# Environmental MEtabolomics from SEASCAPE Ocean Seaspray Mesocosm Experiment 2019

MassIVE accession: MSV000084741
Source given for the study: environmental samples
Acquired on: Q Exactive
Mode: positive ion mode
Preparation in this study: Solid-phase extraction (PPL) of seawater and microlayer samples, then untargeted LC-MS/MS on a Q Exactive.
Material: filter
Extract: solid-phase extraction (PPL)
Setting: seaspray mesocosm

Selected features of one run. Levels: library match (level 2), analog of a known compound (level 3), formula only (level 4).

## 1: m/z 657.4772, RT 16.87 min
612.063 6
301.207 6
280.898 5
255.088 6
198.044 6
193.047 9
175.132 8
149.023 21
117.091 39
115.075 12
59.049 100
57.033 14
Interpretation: Best structure, with high confidence: PPG (11), CC(O)COC(C)COC(C)COC(C)COC(C)COC(C)COC(C)COC(C)COC(C)COC(C)COC(C)CO (C33H68O12, [M+H]+). Likely class: Organooxygen compounds.
Chance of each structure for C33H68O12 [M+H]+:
- 0.90 PPG (11), CC(O)COC(C)COC(C)COC(C)COC(C)COC(C)COC(C)COC(C)COC(C)COC(C)COC(C)CO
- 0.10 not listed
Fragment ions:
- 175.132 = C9H19O3+
- 149.023 = C8H5O3+
- 117.091 = C6H13O2+
- 115.075 = C6H11O2+
- 59.049 = C3H7O+
- 57.033 = C3H5O+

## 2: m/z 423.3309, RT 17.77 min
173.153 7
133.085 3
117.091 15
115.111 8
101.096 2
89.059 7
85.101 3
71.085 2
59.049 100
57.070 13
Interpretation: The ion is C22H47O7+. Likely class: Organooxygen compounds.
Chance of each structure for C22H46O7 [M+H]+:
- 0.23 CCCCOCC(C)OCC(C)OCC(C)OCC(C)OCC(C)OCC(C)O
- 0.06 CCCCOC(C)COC(C)COC(C)COC(C)COC(C)COC(C)CO
- 0.05 CC(C)COC(C)COC(C)COC(C)COC(C)COC(C)COC(C)CO
- 0.66 not listed
Fragment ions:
- 173.153 = C10H21O2+
- 117.091 = C6H13O2+
- 115.111 = C7H15O+
- 89.059 = C4H9O2+
- 59.049 = C3H7O+
- 57.070 = C4H9+

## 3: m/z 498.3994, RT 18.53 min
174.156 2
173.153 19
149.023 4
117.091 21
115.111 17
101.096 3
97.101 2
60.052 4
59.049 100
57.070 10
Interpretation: Ion C25H56NO8+, likely [M+NH4]+ of C25H52O8; structure open. Likely class: Organooxygen compounds.
Chance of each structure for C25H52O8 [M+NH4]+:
- 0.25 CCCCOCC(C)OCC(C)OCC(C)OCC(C)OCC(C)OCC(C)OCC(C)O
- 0.07 CCCCOC(C)COC(C)COC(C)COC(C)COC(C)COC(C)COC(C)CO
- 0.68 not listed
Fragment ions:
- 173.153 = C10H21O2+
- 117.091 = C6H13O2+
- 115.111 = C7H15O+
- 59.049 = C3H7O+
- 57.070 = C4H9+

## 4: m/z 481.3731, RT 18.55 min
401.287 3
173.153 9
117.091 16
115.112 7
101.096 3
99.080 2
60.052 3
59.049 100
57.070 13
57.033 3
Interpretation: Ion C25H53O8+, likely [M+H]+ of C25H52O8; structure open. Likely class: Organooxygen compounds.
Chance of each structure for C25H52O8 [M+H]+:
- 0.19 CCCCOCC(C)OCC(C)OCC(C)OCC(C)OCC(C)OCC(C)OCC(C)O
- 0.08 CCCCOC(C)COC(C)COC(C)COC(C)COC(C)COC(C)COC(C)CO
- 0.05 CCC(C)OCC(C)OCC(C)OCC(C)OCC(C)OCC(C)OCC(C)OCC(C)O
- 0.04 CC(C)COC(C)COC(C)COC(C)COC(C)COC(C)COC(C)COC(C)CO
- 0.64 not listed
Fragment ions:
- 173.153 = C10H21O2+
- 117.091 = C6H13O2+
- 115.112 = C7H15O+
- 59.049 = C3H7O+
- 57.070 = C4H9+

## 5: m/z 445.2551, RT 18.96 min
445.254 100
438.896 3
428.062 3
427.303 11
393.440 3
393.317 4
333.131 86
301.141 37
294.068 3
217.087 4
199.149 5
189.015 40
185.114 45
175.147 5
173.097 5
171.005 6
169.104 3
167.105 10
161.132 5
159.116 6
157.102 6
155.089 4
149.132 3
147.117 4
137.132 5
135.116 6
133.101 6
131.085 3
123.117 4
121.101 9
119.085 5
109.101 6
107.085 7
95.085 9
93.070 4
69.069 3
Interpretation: Ion C24H38NaO6+, likely [M+Na]+ of C24H38O6; structure open.
Fragment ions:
- 445.254 = C24H38NaO6+ (precursor)
- 333.131 = C16H22NaO6+
- 301.141 = C16H22NaO4+
- 189.015 = C8H6NaO4+
- 185.114 = C8H18NaO3+
- 175.147 = C13H19+
- 173.097 = C12H13O+
- 167.105 = C8H16NaO2+
- 161.132 = C12H17+
- 159.116 = C12H15+
- 149.132 = C11H17+
- 147.117 = C11H15+
- 137.132 = C10H17+
- 135.116 = C10H15+
- 133.101 = C10H13+
- 131.085 = C10H11+
- 123.117 = C9H15+
- 121.101 = C9H13+
- 119.085 = C9H11+
- 109.101 = C8H13+
- 107.085 = C8H11+
- 95.085 = C7H11+
- 93.070 = C7H9+

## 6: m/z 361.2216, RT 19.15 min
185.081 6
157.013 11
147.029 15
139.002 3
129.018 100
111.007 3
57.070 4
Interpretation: C18H32O7, seen as [M+H]+. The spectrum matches Tributyl citrate, CCCCOC(=O)CC(O)(CC(=O)OCCCC)C(=O)OCCCC (MSI level 2). Compound class: Carboxylic acids and derivatives.
Fragment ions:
- 185.081 = C9H13O4+
- 157.013 = C6H5O5+
- 129.018 = C5H5O4+
- 111.007 = C5H3O3+
- 57.070 = C4H9+

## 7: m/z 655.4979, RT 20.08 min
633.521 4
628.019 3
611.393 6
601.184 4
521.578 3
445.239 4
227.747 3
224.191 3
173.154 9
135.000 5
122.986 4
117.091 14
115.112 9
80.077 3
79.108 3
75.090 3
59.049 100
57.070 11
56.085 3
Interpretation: The ion is C34H71O11+. This ion alone may not settle the call.
Fragment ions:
- 173.154 = C10H21O2+
- 117.091 = C6H13O2+
- 115.112 = C7H15O+
- 59.049 = C3H7O+
- 57.070 = C4H9+

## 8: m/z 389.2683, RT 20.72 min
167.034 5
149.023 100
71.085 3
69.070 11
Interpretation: The ion is C24H37O4+. Likely class: Benzene and substituted derivatives.
Fragment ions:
- 167.034 = C8H7O4+
- 149.023 = C8H5O3+
- 69.070 = C5H9+

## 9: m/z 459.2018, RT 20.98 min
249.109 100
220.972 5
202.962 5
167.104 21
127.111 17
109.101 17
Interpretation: Ion C20H36NaO8S+, likely [M+Na]+ of C20H36O8S; structure open.
Fragment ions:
- 249.109 = C12H18NaO4+
- 220.972 = C4H6NaO7S+
- 202.962 = C4H4NaO6S+
- 167.104 = C8H16NaO2+
- 127.111 = C8H15O+
- 109.101 = C8H13+

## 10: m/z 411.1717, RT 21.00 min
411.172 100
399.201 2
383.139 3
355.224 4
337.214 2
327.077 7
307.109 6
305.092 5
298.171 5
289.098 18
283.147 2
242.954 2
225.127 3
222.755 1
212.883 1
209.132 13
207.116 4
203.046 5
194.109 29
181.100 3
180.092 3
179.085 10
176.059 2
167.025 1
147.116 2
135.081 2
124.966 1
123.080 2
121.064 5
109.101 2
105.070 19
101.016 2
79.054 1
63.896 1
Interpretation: Ion C24H28O4P+, likely [M+H]+ of C24H27O4P; structure open. Likely class: Organic phosphoric acids and derivatives.
Fragment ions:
- 411.172 = C24H28O4P+ (precursor)
- 383.139 = C22H24O4P+
- 327.077 = C18H16O4P+
- 307.109 = C16H20O4P+
- 305.092 = C16H18O4P+
- 298.171 = C23H22+•
- 289.098 = C16H18O3P+
- 283.147 = C22H19+
- 225.127 = C16H17O+
- 209.132 = C16H17+
- 207.116 = C16H15+
- 203.046 = C8H12O4P+
- 194.109 = C15H14+•
- 179.085 = C14H11+
- 147.116 = C11H15+
- 135.081 = C9H11O+
- 123.080 = C8H11O+
- 121.064 = C8H9O+
- 109.101 = C8H13+
- 105.070 = C8H9+
- 79.054 = C6H7+

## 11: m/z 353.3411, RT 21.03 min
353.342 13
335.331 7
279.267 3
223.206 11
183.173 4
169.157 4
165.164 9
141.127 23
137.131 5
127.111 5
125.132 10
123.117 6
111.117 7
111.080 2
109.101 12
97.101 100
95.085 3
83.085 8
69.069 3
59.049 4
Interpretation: The ion is C23H45O2+.
Fragment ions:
- 353.342 = C23H45O2+ (precursor)
- 223.206 = C15H27O+
- 165.164 = C12H21+
- 141.127 = C9H17O+
- 137.131 = C10H17+
- 127.111 = C8H15O+
- 125.132 = C9H17+
- 123.117 = C9H15+
- 111.117 = C8H15+
- 109.101 = C8H13+
- 97.101 = C7H13+
- 83.085 = C6H11+
- 59.049 = C3H7O+

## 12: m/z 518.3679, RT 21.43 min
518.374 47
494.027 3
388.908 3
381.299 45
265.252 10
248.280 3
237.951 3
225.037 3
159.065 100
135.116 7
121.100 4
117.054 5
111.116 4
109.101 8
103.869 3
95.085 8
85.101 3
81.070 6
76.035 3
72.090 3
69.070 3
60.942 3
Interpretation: Ion C27H52NO8+, likely [M+NH4]+ of C27H48O8; structure open.
Chance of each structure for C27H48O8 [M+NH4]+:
- 0.45 2,3-diacetyloxypropyl 12-acetyloxyoctadecanoate, CCCCCCC(CCCCCCCCCCC(=O)OCC(COC(C)=O)OC(C)=O)OC(C)=O
- 0.07 1,3-diacetyloxypropan-2-yl 12-acetyloxyoctadecanoate, CCCCCCC(CCCCCCCCCCC(=O)OC(COC(C)=O)COC(C)=O)OC(C)=O
- 0.06 CCCCCCCC(CCCCCCCCCC(=O)OCC(COC(C)=O)OC(C)=O)OC(C)=O
- 0.04 2,3-diacetyloxypropyl 9-acetyloxyoctadecanoate, CCCCCCCCCC(CCCCCCCC(=O)OCC(COC(C)=O)OC(C)=O)OC(C)=O
- 0.03 1,3-diacetyloxypropan-2-yl 10-acetyloxyoctadecanoate, CCCCCCCCC(CCCCCCCCC(=O)OC(COC(C)=O)COC(C)=O)OC(C)=O
- 0.35 not listed
Fragment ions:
- 381.299 = C23H41O4+
- 265.252 = C18H33O+
- 159.065 = C7H11O4+
- 135.116 = C10H15+
- 121.100 = C9H13+
- 117.054 = C5H9O3+
- 109.101 = C8H13+
- 95.085 = C7H11+
- 81.070 = C6H9+

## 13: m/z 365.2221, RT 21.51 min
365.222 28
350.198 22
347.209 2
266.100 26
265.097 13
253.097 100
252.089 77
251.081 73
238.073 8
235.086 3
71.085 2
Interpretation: Ion C23H29N2O2+, likely [M+H]+ of C23H28N2O2; structure open. Likely class: Anthracenes.
Chance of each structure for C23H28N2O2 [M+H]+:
- 0.47 1-(methylamino)-4-(octylamino)anthracene-9,10-dione, CCCCCCCCNc1ccc(NC)c2c1C(=O)c1ccccc1C2=O
- 0.18 1-(2-ethylhexylamino)-4-(methylamino)anthracene-9,10-dione, CCCCC(CC)CNc1ccc(NC)c2c1C(=O)c1ccccc1C2=O
- 0.35 not listed
Fragment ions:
- 365.222 = C23H29N2O2+ (precursor)
- 350.198 = C22H26N2O2+•
- 265.097 = C16H13N2O2+
- 253.097 = C15H13N2O2+
- 252.089 = C15H12N2O2+•
- 251.081 = C15H11N2O2+

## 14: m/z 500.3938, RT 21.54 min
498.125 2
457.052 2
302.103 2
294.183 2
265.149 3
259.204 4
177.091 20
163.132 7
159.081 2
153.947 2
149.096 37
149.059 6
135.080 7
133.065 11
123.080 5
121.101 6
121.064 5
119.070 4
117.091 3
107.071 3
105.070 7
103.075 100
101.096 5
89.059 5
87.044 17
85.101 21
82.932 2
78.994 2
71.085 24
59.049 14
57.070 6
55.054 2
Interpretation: The ion is C28H54NO6+. Likely class: Phenol ethers.
Fragment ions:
- 259.204 = C18H27O+
- 177.091 = C11H13O2+
- 163.132 = C8H19O3+
- 149.096 = C10H13O+
- 149.059 = C9H9O2+
- 135.080 = C9H11O+
- 133.065 = C9H9O+
- 123.080 = C8H11O+
- 121.101 = C9H13+
- 121.064 = C8H9O+
- 119.070 = C5H11O3+
- 105.070 = C8H9+
- 103.075 = C5H11O2+
- 101.096 = C6H13O+
- 87.044 = C4H7O2+
- 85.101 = C6H13+
- 71.085 = C5H11+
- 59.049 = C3H7O+
- 57.070 = C4H9+

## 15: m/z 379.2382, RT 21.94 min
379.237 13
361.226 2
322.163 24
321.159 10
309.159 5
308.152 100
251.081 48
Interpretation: Ion C24H31N2O2+, likely [M+H]+ of C24H30N2O2; structure open. Likely class: Anthracenes.
Chance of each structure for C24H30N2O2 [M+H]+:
- 0.48 1,4-bis(pentylamino)anthracene-9,10-dione, CCCCCNc1ccc(NCCCCC)c2c1C(=O)c1ccccc1C2=O
- 0.05 1,4-bis(3-methylbutylamino)anthracene-9,10-dione, CC(C)CCNc1ccc(NCCC(C)C)c2c1C(=O)c1ccccc1C2=O
- 0.04 1,4-bis(2-methylbutylamino)anthracene-9,10-dione, CCC(C)CNc1ccc(NCC(C)CC)c2c1C(=O)c1ccccc1C2=O
- 0.03 1,5-bis(pentylamino)anthracene-9,10-dione, CCCCCNc1cccc2c1C(=O)c1cccc(NCCCCC)c1C2=O
- 0.40 not listed
Fragment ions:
- 379.237 = C24H31N2O2+ (precursor)
- 321.159 = C20H21N2O2+
- 309.159 = C19H21N2O2+
- 308.152 = C19H20N2O2+•
- 251.081 = C15H11N2O2+

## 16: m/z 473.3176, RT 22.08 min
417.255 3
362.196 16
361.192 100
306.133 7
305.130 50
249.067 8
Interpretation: Ion C29H46O3P+, likely [M+H]+ of C29H45O3P; structure open. Likely class: Benzene and substituted derivatives.
Chance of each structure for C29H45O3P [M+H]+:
- 0.25 CC(C)(C)c1ccc(OP(C)(=O)Oc2ccc(C(C)(C)C)cc2C(C)(C)C)c(C(C)(C)C)c1
- 0.14 bis(2,4-ditert-butylphenyl) methyl phosphite, COP(Oc1ccc(C(C)(C)C)cc1C(C)(C)C)Oc1ccc(C(C)(C)C)cc1C(C)(C)C
- 0.11 Cc1cc(C(C)(C)C)c(OP(O)Oc2ccc(C(C)(C)C)cc2C(C)(C)C)c(C(C)(C)C)c1
- 0.50 not listed
Fragment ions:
- 361.192 = C21H30O3P+
- 305.130 = C17H22O3P+
- 249.067 = C13H14O3P+

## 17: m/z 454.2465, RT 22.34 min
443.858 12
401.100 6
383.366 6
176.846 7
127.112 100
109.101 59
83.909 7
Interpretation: Ion C20H40NO8S+, likely [M+NH4]+ of C20H36O8S; structure open. This ion alone may not settle the call.
Fragment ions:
- 127.112 = C8H15O+
- 109.101 = C8H13+

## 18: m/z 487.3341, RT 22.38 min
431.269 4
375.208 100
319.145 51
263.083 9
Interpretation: Ion C30H48O3P+, likely [M+H]+ of C30H47O3P; structure open. Likely class: Benzene and substituted derivatives.
Chance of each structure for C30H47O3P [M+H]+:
- 0.08 CCP(=O)(Oc1ccc(C(C)(C)C)cc1C(C)(C)C)Oc1ccc(C(C)(C)C)cc1C(C)(C)C (in silico)
- 0.06 bis(2,4-ditert-butyl-6-methylphenyl) hydrogen phosphite, Cc1cc(C(C)(C)C)cc(C(C)(C)C)c1OP(O)Oc1c(C)cc(C(C)(C)C)cc1C(C)(C)C
- 0.04 bis(2,4-ditert-butylphenyl) ethyl phosphite, CCOP(Oc1ccc(C(C)(C)C)cc1C(C)(C)C)Oc1ccc(C(C)(C)C)cc1C(C)(C)C
- 0.04 bis(2,6-ditert-butyl-4-methylphenyl) hydrogen phosphite, Cc1cc(C(C)(C)C)c(OP(O)Oc2c(C(C)(C)C)cc(C)cc2C(C)(C)C)c(C(C)(C)C)c1
- 0.78 not listed
Fragment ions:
- 375.208 = C22H32O3P+
- 319.145 = C18H24O3P+
- 263.083 = C14H16O3P+
